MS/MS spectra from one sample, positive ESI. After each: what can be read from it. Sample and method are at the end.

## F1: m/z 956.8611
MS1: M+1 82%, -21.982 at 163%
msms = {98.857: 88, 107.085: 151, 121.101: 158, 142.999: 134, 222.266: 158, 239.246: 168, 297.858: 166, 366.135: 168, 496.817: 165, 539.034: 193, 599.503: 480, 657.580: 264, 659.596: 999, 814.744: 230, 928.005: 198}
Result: Tentative composition C61H114NO6+. RT = 809 s CE 35.
Peak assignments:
  659.596: C43H79O4+
  657.580: C43H77O4+
  599.503: C39H67O4+
  121.101: C9H13+
  107.085: C8H11+

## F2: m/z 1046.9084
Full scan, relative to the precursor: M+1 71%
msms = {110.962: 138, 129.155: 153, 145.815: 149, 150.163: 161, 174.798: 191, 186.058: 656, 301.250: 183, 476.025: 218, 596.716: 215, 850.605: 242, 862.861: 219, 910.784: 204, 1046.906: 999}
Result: Unknown. RT = 802 s CE 35.

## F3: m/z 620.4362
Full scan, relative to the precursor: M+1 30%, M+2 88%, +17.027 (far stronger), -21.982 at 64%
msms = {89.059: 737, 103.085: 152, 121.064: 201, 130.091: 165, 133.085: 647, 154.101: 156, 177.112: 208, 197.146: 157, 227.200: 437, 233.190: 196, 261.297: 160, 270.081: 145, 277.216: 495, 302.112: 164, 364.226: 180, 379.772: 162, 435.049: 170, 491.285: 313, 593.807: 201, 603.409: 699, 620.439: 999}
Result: Likely formula C32H58O10 ([M+NH4]+, ion C32H62NO10+). Confidence 0.93. RT = 788 s CE 35.
Peak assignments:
  620.439: C32H62NO10+ (precursor)
  603.409: C32H59O10+
  491.285: C24H43O10+
  277.216: C18H29O2+
  270.081: C8H16NO9+
  233.190: C16H25O+
  227.200: C14H27O2+
  177.112: C8H17O4+
  121.064: C8H9O+
  89.059: C4H9O2+
Candidates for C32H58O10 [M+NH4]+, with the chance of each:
  Igepal CA, CC(C)(C)CC(C)(C)c1ccc(OCCOCCOCCOCCOCCOCCOCCOCCOCCO)cc1, p=0.29
  CCCCCCCCc1ccc(OCCOCCOCCOCCOCCOCCOCCOCCOCCO)cc1, p=0.17
  CCCCCCCCc1ccccc1OCCOCCOCCOCCOCCOCCOCCOCCOCCO, p=0.03
  none of these, p=0.51

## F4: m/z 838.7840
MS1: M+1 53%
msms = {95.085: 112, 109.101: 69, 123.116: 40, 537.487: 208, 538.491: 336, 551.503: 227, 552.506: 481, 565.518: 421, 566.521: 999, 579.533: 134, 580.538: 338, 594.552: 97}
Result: [M+NH4]+ of TG 49:0, C52H100O6 (rule-based lipid annotation). RT = 790 s CE 35.
Peak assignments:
  579.533: C37H71O4+
  565.518: C36H69O4+
  551.503: C35H67O4+
  537.487: C34H65O4+
  123.116: C9H15+
  109.101: C8H13+
  95.085: C7H11+

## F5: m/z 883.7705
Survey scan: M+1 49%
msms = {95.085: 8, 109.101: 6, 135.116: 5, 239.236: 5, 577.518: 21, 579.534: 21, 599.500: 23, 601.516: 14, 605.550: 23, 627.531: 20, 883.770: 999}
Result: Likely formula C55H104O6 ([M+Na]+, ion C55H104NaO6+). Confidence 0.98. RT = 802 s CE 35.
Peak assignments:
  883.770: C55H104NaO6+ (precursor)
  627.531: C39H72NaO4+
  605.550: C39H73O4+
  599.500: C37H68NaO4+
  579.534: C37H71O4+
  577.518: C37H69O4+
  239.236: C16H31O+
  135.116: C10H15+
  109.101: C8H13+
  95.085: C7H11+

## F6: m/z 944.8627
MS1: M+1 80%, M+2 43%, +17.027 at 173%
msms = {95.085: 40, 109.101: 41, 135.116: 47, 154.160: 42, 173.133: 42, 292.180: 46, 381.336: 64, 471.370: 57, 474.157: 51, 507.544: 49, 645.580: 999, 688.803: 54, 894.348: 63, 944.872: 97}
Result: Likely formula C60H110O6 ([M+NH4]+, ion C60H114NO6+). Class: Glycerolipids. Confidence 0.93. RT = 794 s CE 35.
Peak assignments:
  944.872: C60H114NO6+ (precursor)
  645.580: C42H77O4+
  381.336: C24H45O3+
  173.133: C13H17+
  135.116: C10H15+
  109.101: C8H13+
  95.085: C7H11+
Candidates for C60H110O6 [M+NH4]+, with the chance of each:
  CCCCCCCCC=CCCCCCCCC(=O)OCC(CC)(COC(=O)CCCCCCCC=CCCCCCCCC)COC(=O)CCCCCCCC=CCCCCCCCC, p=0.29
  none of these, p=0.71

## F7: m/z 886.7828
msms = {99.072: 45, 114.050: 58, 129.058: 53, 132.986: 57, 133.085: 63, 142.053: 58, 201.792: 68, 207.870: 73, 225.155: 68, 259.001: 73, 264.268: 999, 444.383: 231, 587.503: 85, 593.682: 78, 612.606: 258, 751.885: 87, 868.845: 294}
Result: Composition C56H104NO6+; not identified further. Class: Glycerolipids. Confidence 0.94. RT = 762 s CE 35.
Peak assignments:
  612.606: C42H78NO+
  587.503: C38H67O4+
  444.383: C29H50NO2+
  264.268: C18H34N+

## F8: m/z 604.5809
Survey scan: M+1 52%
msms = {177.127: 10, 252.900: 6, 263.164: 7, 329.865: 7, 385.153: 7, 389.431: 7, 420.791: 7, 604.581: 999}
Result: Not annotated. RT = 761 s CE 35.

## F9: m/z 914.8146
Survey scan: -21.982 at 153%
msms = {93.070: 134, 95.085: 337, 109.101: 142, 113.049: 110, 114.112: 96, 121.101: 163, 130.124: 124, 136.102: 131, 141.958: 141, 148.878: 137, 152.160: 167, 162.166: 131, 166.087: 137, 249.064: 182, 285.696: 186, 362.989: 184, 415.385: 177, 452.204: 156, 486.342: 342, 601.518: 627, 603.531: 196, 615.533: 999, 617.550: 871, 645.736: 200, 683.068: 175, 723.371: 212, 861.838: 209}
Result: Likely formula C58H104O6 ([M+NH4]+, ion C58H108NO6+). Class: Glycerolipids. Confidence 0.99. RT = 764 s CE 35.
Peak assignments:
  617.550: C40H73O4+
  615.533: C40H71O4+
  603.531: C39H71O4+
  601.518: C39H69O4+
  121.101: C9H13+
  109.101: C8H13+
  95.085: C7H11+
  93.070: C7H9+

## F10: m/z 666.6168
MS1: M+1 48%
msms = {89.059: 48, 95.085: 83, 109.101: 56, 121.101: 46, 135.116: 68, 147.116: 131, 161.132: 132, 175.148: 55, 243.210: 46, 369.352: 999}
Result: CE 18:2, C45H76O2, [M+NH4]+; cholesteryl ester by its class-specific fragments. RT = 778 s CE 35.
Peak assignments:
  369.352: C27H45+
  243.210: C18H27+
  175.148: C13H19+
  161.132: C12H17+
  147.116: C11H15+
  135.116: C10H15+
  121.101: C9H13+
  109.101: C8H13+
  95.085: C7H11+

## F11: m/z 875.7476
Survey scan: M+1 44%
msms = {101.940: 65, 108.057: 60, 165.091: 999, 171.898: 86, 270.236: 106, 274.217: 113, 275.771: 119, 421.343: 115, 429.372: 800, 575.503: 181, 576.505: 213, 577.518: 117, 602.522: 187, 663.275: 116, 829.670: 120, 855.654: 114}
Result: Unassigned. RT = 788 s CE 35.

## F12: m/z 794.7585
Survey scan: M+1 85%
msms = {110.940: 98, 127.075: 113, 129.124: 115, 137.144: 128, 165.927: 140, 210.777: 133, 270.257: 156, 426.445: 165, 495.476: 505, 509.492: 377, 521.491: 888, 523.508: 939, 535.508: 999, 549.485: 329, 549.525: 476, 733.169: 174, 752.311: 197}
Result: Likely formula C50H96O5 ([M+NH4]+, ion C50H100NO5+). Class: Glycerolipids. Confidence 0.93. RT = 770 s CE 35.
Peak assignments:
  549.525: C36H69O3+
  535.508: C35H67O3+
  523.508: C34H67O3+
  521.491: C34H65O3+
  509.492: C33H65O3+
  495.476: C32H63O3+
  127.075: C7H11O2+

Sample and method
Source: Homo sapiens
Instrument: Obitrap ID-X Tribrid
Study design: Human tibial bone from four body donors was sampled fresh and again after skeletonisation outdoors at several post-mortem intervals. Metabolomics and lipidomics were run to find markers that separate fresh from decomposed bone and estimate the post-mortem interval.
Time: 219 days post-mortem
Material: tibial bone
Method: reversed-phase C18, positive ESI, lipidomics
Clinical group: deceased body donor
Decomposition stage: Skeletonised
Title: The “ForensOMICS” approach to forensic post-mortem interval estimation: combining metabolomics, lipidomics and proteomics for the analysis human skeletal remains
